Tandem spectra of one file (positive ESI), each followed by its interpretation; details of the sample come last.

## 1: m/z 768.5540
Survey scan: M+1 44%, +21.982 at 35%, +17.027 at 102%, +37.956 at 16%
strong (>30%): 184.073 [C5H15NO4P+]
medium (5-30%): 768.559 [C43H79NO8P+ (precursor)]
Assignment: Likely formula C43H78NO8P ([M+H]+, ion C43H79NO8P+). Likely class: Glycerophospholipids. Confidence 0.90. RT 450 s. CE 22.5.

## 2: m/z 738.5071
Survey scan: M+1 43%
strong (>30%): 313.274 [C19H37O3+] 597.488 [C39H65O4+]
medium (5-30%): 95.086 [C7H11+]
Assignment: Level 3: PE 36:5 | C41H72NO8P | [M+H]+. Only the total of carbons and double bonds is known. RT 450 s. CE 22.5.

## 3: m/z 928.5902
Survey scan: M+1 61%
strong (>30%): 651.536
medium (5-30%): 363.289 [C23H39O3+] 743.461 808.488
weak (<5%): 205.195 [C15H25+] 830.476 [C42H73NO13P+ (loss of C7H14)] 920.593
Assignment: Level 3: PI 40:6 | C49H83O13P | [M+NH4]+. RT 450 s. CE 22.5.

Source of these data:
Organism or sample type: Homo sapiens
Instrument: Thermo Q Exactive Orbitrap
Study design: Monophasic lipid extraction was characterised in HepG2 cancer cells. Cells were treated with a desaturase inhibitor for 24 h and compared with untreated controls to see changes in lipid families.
Strain: HepG2
Time: 24 h
Method: Reversed phase; Acquity CSH C18 (100 x 2.1mm, 1.7um)
Treatment: untreated control
Material: HepG2 cells
Title: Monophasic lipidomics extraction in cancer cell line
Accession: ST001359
